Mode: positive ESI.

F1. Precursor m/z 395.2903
- 395.2928 | 34 precursor
- 377.2801 | 100 C22H37N2O3+
- 377.2314 | 22
- 360.2544 | 7 C22H34NO3+
- 359.2689 | 45 C22H35N2O2+
- 342.2437 | 24 C22H32NO2+
- 288.1949 | 7
- 271.1691 | 19
- 253.1583 | 17
- 243.1745 | 7
- 208.1333 | 7 C12H18NO2+
- 203.1059 | 8 C13H15O2+
- 201.0908 | 6 C13H13O2+
- 188.0706 | 6 C11H10NO2+
- 175.0753 | 9 C11H11O2+
- 163.0750 | 7 C10H11O2+
- 151.0752 | 6 C9H11O2+
- 147.1165 | 8 C11H15+
- 147.0806 | 8 C10H11O+
- 145.1010 | 6 C11H13+
- 133.1011 | 7 C10H13+
- 125.0963 | 6 C8H13O+
- 121.1014 | 19 C9H13+
- 110.0711 | 7
- 109.1010 | 10 C8H13+
- 107.0854 | 19 C8H11+
- 105.0698 | 8 C8H9+
- 95.0853 | 11 C7H11+
- 93.0700 | 10 C7H9+
- 86.0963 | 8 C5H12N+
- 84.0808 | 19 C5H10N+
- 81.0701 | 11 C6H9+
- 79.0543 | 7 C6H7+
- 72.0811 | 61 C4H10N+
- 70.0654 | 22 C4H8N+
- 67.0546 | 10 C5H7+
Result: C22H39N2O4+; most likely C22H38N2O4 as [M+H]+. No structure assigned. Confidence 0.88. RT 3.4 min.

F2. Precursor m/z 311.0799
- 311.0801 | 100 precursor
- 245.1030 | 19 C12H13N4O2+
- 230.0793 | 4
- 218.0229 | 14 C6H8N3O4S+
- 173.0579 | 4
- 156.0767 | 91 C6H10N3O2+
- 156.0112 | 68 C6H6NO2S+
- 155.0688 | 5
- 154.0611 | 4 C6H8N3O2+
- 108.0443 | 39 C6H6NO+
- 92.0494 | 7 C6H6N+
- 68.0497 | 7
Result: Putatively Sulfadimethoxine (C12H14N4O4S, [M+H]+): COc1cc(NS(=O)(=O)c2ccc(N)cc2)nc(OC)n1 Could also be Sulfadoxine (COc1ncnc(NS(=O)(=O)c2ccc(N)cc2)c1OC). Class: Benzene and substituted derivatives. RT 3.6 min.

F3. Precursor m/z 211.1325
- 201.0665 | 27
- 193.1218 | 57 C12H17O2+
- 183.1171 | 10
- 175.1118 | 37 C12H15O+
- 169.1016 | 29
- 167.0704 | 12 C9H11O3+
- 157.1012 | 25 C12H13+
- 151.1114 | 10 C10H15O+
- 147.1171 | 39 C11H15+
- 137.0605 | 9 C8H9O2+
- 133.1013 | 22 C10H13+
- 131.0858 | 23 C10H11+
- 129.0700 | 25 C10H9+
- 126.0914 | 27
- 121.1011 | 30 C9H13+
- 119.0856 | 34 C9H11+
- 111.0805 | 13 C7H11O+
- 109.0650 | 12 C7H9O+
- 107.0859 | 10 C8H11+
- 105.0697 | 43 C8H9+
- 99.0439 | 9 C5H7O2+
- 97.0646 | 13 C6H9O+
- 95.0855 | 14 C7H11+
- 95.0491 | 38 C6H7O+
- 93.0701 | 24 C7H9+
- 91.0544 | 34 C7H7+
- 84.0810 | 12
- 83.0856 | 61 C6H11+
- 83.0494 | 41 C5H7O+
- 81.0699 | 58 C6H9+
- 81.0337 | 100 C5H5O+
- 79.0545 | 20 C6H7+
- 71.0494 | 10 C4H7O+
- 69.0702 | 20 C5H9+
- 67.0546 | 32 C5H7+
- 55.0547 | 37 C4H7+
Result: The ion is best explained as C12H19O3+. RT 3.4 min.

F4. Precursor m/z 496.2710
- 478.2627 | 22 C26H40NO5S+
- 460.2536 | 31
- 353.2477 | 15 C24H33O2+
- 336.2404 | 16
- 335.2366 | 100 C24H31O+
- 317.2249 | 33 C24H29+
- 300.1249 | 6
- 253.1588 | 18 C18H21O+
- 249.1639 | 5 C19H21+
- 243.1754 | 6
- 235.1485 | 26 C18H19+
- 229.1578 | 5 C16H21O+
- 228.1056 | 25 C11H18NO2S+
- 227.1428 | 24 C16H19O+
- 223.1486 | 5 C17H19+
- 211.1488 | 12 C16H19+
- 209.1326 | 18 C16H17+
- 208.0636 | 23 C7H14NO4S+
- 199.1477 | 13 C15H19+
- 197.1326 | 5 C15H17+
- 185.1323 | 6 C14H17+
- 184.0730 | 5
- 183.1168 | 7 C14H15+
- 159.1168 | 6 C12H15+
- 156.0768 | 5
- 145.1014 | 6 C11H13+
- 143.0865 | 6
- 133.1013 | 5 C10H13+
- 126.0219 | 100 C2H8NO3S+
- 123.0796 | 5 C8H11O+
- 121.1013 | 5 C9H13+
- 110.0711 | 5
- 109.1012 | 6 C8H13+
- 95.0856 | 6 C7H11+
- 84.0807 | 6 C5H10N+
- 70.0654 | 5 C4H8N+
Result: Composition C26H42NO6S+; not identified further. Likely class: Steroids and steroid derivatives. Confidence 1.00. RT 3.5 min.

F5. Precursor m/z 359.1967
- 359.1945 | 22 precursor
- 343.1737 | 9
- 342.1698 | 100 C20H24NO4+
- 324.1590 | 24 C20H22NO3+
- 306.1486 | 7 C20H20NO2+
- 298.1791 | 6 C19H24NO2+
- 296.1638 | 8 C19H22NO2+
- 286.1798 | 27 C18H24NO2+
- 282.1492 | 9 C18H20NO2+
- 260.1437 | 4 C19H18N+
- 196.0757 | 9 C13H10NO+
- 188.0706 | 14 C11H10NO2+
- 182.0965 | 5 C13H12N+
- 180.0807 | 38 C13H10N+
- 168.0803 | 7 C12H10N+
- 146.0597 | 7 C9H8NO+
- 144.0808 | 26 C10H10N+
- 130.0651 | 10 C9H8N+
- 95.0854 | 4 C7H11+
- 83.0856 | 4 C6H11+
Result: C20H27N2O4+; most likely C20H26N2O4 as [M+H]+. No structure assigned. Confidence 0.87. RT 3.5 min.
Ranked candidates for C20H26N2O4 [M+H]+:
- 17% O=C(O)CCCCCCCC1NC(C(=O)O)Cc2c1[nH]c1ccccc21 (in silico)
- 83% other

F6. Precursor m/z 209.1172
- 209.1176 | 100 precursor
- 191.1439 | 14
- 191.1066 | 79 C12H15O2+
- 177.0551 | 16
- 173.0966 | 21 C12H13O+
- 163.1119 | 47 C11H15O+
- 155.0860 | 13 C12H11+
- 149.1329 | 14
- 149.0961 | 27 C10H13O+
- 149.0603 | 24 C9H9O2+
- 145.1012 | 26 C11H13+
- 135.1172 | 20 C10H15+
- 135.0805 | 7 C9H11O+
- 131.0860 | 19 C10H11+
- 125.0603 | 16 C7H9O2+
- 121.1015 | 14 C9H13+
- 121.0652 | 22 C8H9O+
- 119.0858 | 8 C9H11+
- 111.0808 | 14 C7H11O+
- 111.0439 | 43 C6H7O2+
- 109.1015 | 6 C8H13+
- 107.0855 | 25 C8H11+
- 107.0494 | 13 C7H7O+
- 105.0700 | 9 C8H9+
- 99.0441 | 14 C5H7O2+
- 97.0650 | 14 C6H9O+
- 95.0855 | 28 C7H11+
- 95.0493 | 14 C6H7O+
- 93.0699 | 43 C7H9+
- 91.0545 | 18 C7H7+
- 83.0494 | 20 C5H7O+
- 81.0701 | 36 C6H9+
- 81.0338 | 7 C5H5O+
- 79.0547 | 22 C6H7+
- 69.0703 | 7 C5H9+
- 67.0548 | 21 C5H7+
Result: Composition C12H17O3+; not identified further. Confidence 1.00. RT 3.5 min.

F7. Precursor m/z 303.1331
- 303.1328 | 16 precursor
- 285.1227 | 47 C16H17N2O3+
- 258.1310 | 7
- 257.1281 | 100 C15H17N2O2+
- 243.1131 | 13 C14H15N2O2+
- 229.1340 | 21 C14H17N2O+
- 212.1074 | 4 C14H14NO+
- 180.1018 | 97 C10H14NO2+
- 149.0791 | 5
- 148.0755 | 6 C9H10NO+
- 124.0757 | 25 C7H10NO+
- 95.0854 | 5 C7H11+
Result: C16H19N2O4+; most likely C16H18N2O4 as [M+H]+. No structure assigned. Confidence 0.91. RT 3.6 min.
Ranked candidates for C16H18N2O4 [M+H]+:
- 17% C=CC1=C(C)C(=CC2=C(C)C(CCC(=O)O)C(=O)N2)NC1=O
- 83% other

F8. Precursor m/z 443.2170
- 267.1700 | 29 C14H23N2O3+
- 250.1434 | 12 C14H20NO3+
- 178.0578 | 4
- 177.0546 | 100 C10H9O3+
- 145.0283 | 29 C9H5O2+
- 137.0594 | 5
- 72.0811 | 6
Result: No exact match. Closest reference: Diferuloyl putrescine, COc1cc(C=CC(=O)NCCCCNC(=O)C=Cc2ccc(O)c(OC)c2)ccc1O ([M+H]+ 441.2020), shifted by +2.0157 (+H2). That gives C24H30N2O6 ([M+H]+). Likely change: two more hydrogens (a reduced form). The scaffold is a hypothesis. RT 3.6 min.

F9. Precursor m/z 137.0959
- 137.0960 | 100 precursor
- 122.0362 | 10
- 119.0855 | 15 C9H11+
- 109.1011 | 34 C8H13+
- 109.0647 | 13 C7H9O+
- 107.0854 | 6 C8H11+
- 96.0442 | 4
- 95.0854 | 26 C7H11+
- 95.0491 | 47 C6H7O+
- 94.0411 | 4
- 93.0698 | 17 C7H9+
- 91.0542 | 27 C7H7+
- 81.0700 | 28 C6H9+
- 81.0335 | 18 C5H5O+
- 79.0543 | 19 C6H7+
- 69.0702 | 43 C5H9+
- 69.0337 | 9 C4H5O+
- 67.0545 | 55 C5H7+
- 57.0339 | 5 C3H5O+
- 55.0547 | 8 C4H7+
- 55.0183 | 2 C3H3O+
- 53.0026 | 2 C3HO+
Result: Composition C9H13O+; not identified further. Confidence 1.00. RT 3.4 min.

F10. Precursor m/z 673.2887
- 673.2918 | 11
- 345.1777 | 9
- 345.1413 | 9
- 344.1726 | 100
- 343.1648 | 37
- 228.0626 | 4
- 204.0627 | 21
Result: No confident match or formula. RT 3.4 min.

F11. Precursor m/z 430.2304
- 430.2309 | 100 precursor
- 385.1911 | 2
- 334.1816 | 4
- 333.1780 | 39 C16H26N2NaO4+
- 236.1262 | 28 C11H19NNaO3+
- 218.1160 | 4 C11H17NNaO2+
- 138.0529 | 4 C5H9NNaO2+
- 84.0807 | 2 C5H10N+
- 70.0654 | 8 C4H8N+
Result: C21H33N3NaO5+; most likely C21H33N3O5 as [M+Na]+. No structure assigned. Confidence 0.97. RT 3.5 min.

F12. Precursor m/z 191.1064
- 191.1065 | 100 precursor
- 181.1223 | 4
- 173.1327 | 5
- 173.0961 | 34 C12H13O+
- 164.1146 | 4
- 163.1117 | 69 C11H15O+
- 163.0755 | 4 C10H11O2+
- 155.0857 | 6 C12H11+
- 149.0959 | 8 C10H13O+
- 147.1168 | 4 C11H15+
- 145.1011 | 41 C11H13+
- 145.0647 | 5 C10H9O+
- 135.1166 | 16 C10H15+
- 135.0804 | 6 C9H11O+
- 131.0855 | 25 C10H11+
- 131.0496 | 4 C9H7O+
- 129.0699 | 6 C10H9+
- 121.1010 | 17 C9H13+
- 121.0648 | 5 C8H9O+
- 119.0858 | 8 C9H11+
- 117.0700 | 9 C9H9+
- 111.0440 | 5 C6H7O2+
- 107.0855 | 13 C8H11+
- 107.0492 | 11 C7H7O+
- 105.0699 | 6 C8H9+
- 97.0647 | 5 C6H9O+
- 95.0489 | 4 C6H7O+
- 93.0699 | 14 C7H9+
- 91.0544 | 9 C7H7+
- 81.0700 | 9 C6H9+
- 79.0544 | 8 C6H7+
- 67.0546 | 9 C5H7+
- 55.0183 | 5 C3H3O+
Result: Composition C12H15O2+; not identified further. Confidence 1.00. RT 3.5 min.

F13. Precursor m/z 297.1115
- 297.1116 | 26 precursor
- 279.1009 | 10 C18H15O3+
- 165.0547 | 11 C9H9O3+
- 149.0596 | 10 C9H9O2+
- 133.0647 | 100 C9H9O+
- 123.0439 | 5 C7H7O2+
- 107.0490 | 4 C7H7O+
- 105.0699 | 6 C8H9+
Result: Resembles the [M+H-H2O]+ spectrum of Enterolactone (O=C1OCC(Cc2cccc(O)c2)C1Cc1cccc(O)c1, m/z 281.1172); the precursor differs by +O. Ion formula C18H17O4+. Reads as an extra oxygen (hydroxylated or oxidized form). Treat the relationship as a lead only. RT 3.6 min.

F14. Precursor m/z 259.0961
- 259.0967 | 12 precursor
- 153.0545 | 12 C8H9O3+
- 139.0389 | 100 C7H7O3+
- 107.0491 | 15 C7H7O+
Result: Composition C15H15O4+; not identified further. Confidence 1.00. RT 3.5 min.

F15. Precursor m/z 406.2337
- 279.1704 | 4 C15H23N2O3+
- 241.1543 | 18 C12H21N2O3+
- 214.1635 | 6
- 213.1597 | 100 C11H21N2O2+
- 197.1287 | 6 C10H17N2O2+
- 169.1335 | 45 C9H17N2O+
- 166.0860 | 4 C9H12NO2+
- 127.0863 | 9 C6H11N2O+
- 126.1278 | 8 C8H16N+
- 120.0807 | 4 C8H10N+
- 112.1120 | 24 C7H14N+
- 101.0708 | 5 C4H9N2O+
- 100.0756 | 11 C5H10NO+
- 86.0964 | 39 C5H12N+
- 84.0810 | 11 C5H10N+
- 84.0444 | 5 C4H6NO+
Result: C21H32N3O5+; most likely C21H31N3O5 as [M+H]+. No structure assigned. Confidence 0.96. RT 3.5 min.

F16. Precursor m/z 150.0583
- 150.0574 | 7 precursor
- 133.1010 | 9
- 133.0317 | 64 C5H9O2S+
- 131.0859 | 6
- 123.0801 | 7
- 121.1012 | 9
- 121.0648 | 7
- 107.0855 | 22
- 107.0492 | 5
- 105.0698 | 10
- 104.0528 | 98 C4H10NS+
- 102.0550 | 27 C4H8NO2+
- 95.0854 | 8
- 95.0491 | 5
- 93.0699 | 24
- 91.0543 | 13
- 87.0263 | 13 C4H7S+
- 81.0699 | 19
- 81.0336 | 4 C5H5O+
- 79.0545 | 11
- 74.0603 | 9 C3H8NO+
- 74.0239 | 5 C2H4NO2+
- 67.0546 | 12 C5H7+
- 61.0110 | 39 C2H5S+
- 56.0499 | 100 C3H6N+
Result: [M+H]+ of C5H11NO2S: Methionine, CSCCC(N)C(=O)O. Likely class: Carboxylic acids and derivatives. Confidence 0.98. RT 3.6 min.
Ranked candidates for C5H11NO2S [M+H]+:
- 98% Methionine, CSCCC(N)C(=O)O
- 2% other

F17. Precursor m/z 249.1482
- 249.1469 | 100 precursor
- 231.1382 | 12 C15H19O2+
- 231.1025 | 6
- 203.1435 | 30 C14H19O+
- 203.1065 | 5 C13H15O2+
- 193.1015 | 5
- 189.0899 | 4 C12H13O2+
- 185.1327 | 13 C14H17+
- 175.1112 | 4 C12H15O+
- 161.1329 | 14 C12H17+
- 161.0963 | 7 C11H13O+
- 159.1172 | 6 C12H15+
- 149.0965 | 5 C10H13O+
- 147.1173 | 4 C11H15+
- 147.0801 | 15 C10H11O+
- 145.1011 | 7 C11H13+
- 143.0857 | 7 C11H11+
- 135.0802 | 14 C9H11O+
- 133.1012 | 12 C10H13+
- 131.0857 | 8 C10H11+
- 129.0692 | 4 C10H9+
- 123.0804 | 4 C8H11O+
- 121.1014 | 8 C9H13+
- 121.0651 | 6 C8H9O+
- 119.0856 | 18 C9H11+
- 117.0696 | 5 C9H9+
- 109.0649 | 13 C7H9O+
- 107.0856 | 15 C8H11+
- 107.0490 | 7 C7H7O+
- 105.0699 | 14 C8H9+
- 95.0855 | 21 C7H11+
- 93.0699 | 18 C7H9+
- 91.0542 | 13 C7H7+
- 81.0702 | 21 C6H9+
- 79.0544 | 19 C6H7+
- 69.0701 | 6 C5H9+
Result: Precursor ion composition C15H21O3+; no structure assigned. RT 3.4 min.

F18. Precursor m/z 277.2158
- 277.2166 | 100 precursor
- 259.2051 | 10 C18H27O+
- 259.1315 | 9
- 233.1845 | 22
- 232.1810 | 39
- 213.1642 | 7 C16H21+
- 163.1115 | 8 C11H15O+
- 157.1015 | 16
- 149.1325 | 30 C11H17+
- 147.1167 | 28 C11H15+
- 145.1011 | 21 C11H13+
- 143.0856 | 15 C11H11+
- 135.1170 | 68 C10H15+
- 133.1011 | 21 C10H13+
- 131.0854 | 17 C10H11+
- 125.0956 | 7 C8H13O+
- 121.1011 | 75 C9H13+
- 119.0854 | 24 C9H11+
- 117.0698 | 8 C9H9+
- 111.0802 | 7 C7H11O+
- 109.1010 | 25 C8H13+
- 109.0645 | 10 C7H9O+
- 107.0853 | 65 C8H11+
- 105.0698 | 27 C8H9+
- 97.0646 | 8
- 95.0855 | 35 C7H11+
- 95.0603 | 30
- 95.0491 | 16 C6H7O+
- 93.0700 | 67 C7H9+
- 91.0541 | 20 C7H7+
- 85.0650 | 8 C5H9O+
- 83.0858 | 8 C6H11+
- 81.0700 | 58 C6H9+
- 79.0543 | 37 C6H7+
- 69.0700 | 27 C5H9+
- 67.0546 | 33 C5H7+
Result: Composition C18H29O2+; not identified further. Confidence 1.00. RT 3.4 min.

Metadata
Organism or sample type: Mus musculus
Mass spectrometer: Q Exactive
Treatment: MV
Sleep: sleep deprivation
Strain: C57BL/6N
Latitude and longitude as deposited: 42.06 N, 87.67 W
Method: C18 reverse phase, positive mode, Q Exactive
Extract: methanol-water (1:1)
Time: pre sleep deprivation
Material: stool
Study: ONR Primary - Stool
Accession: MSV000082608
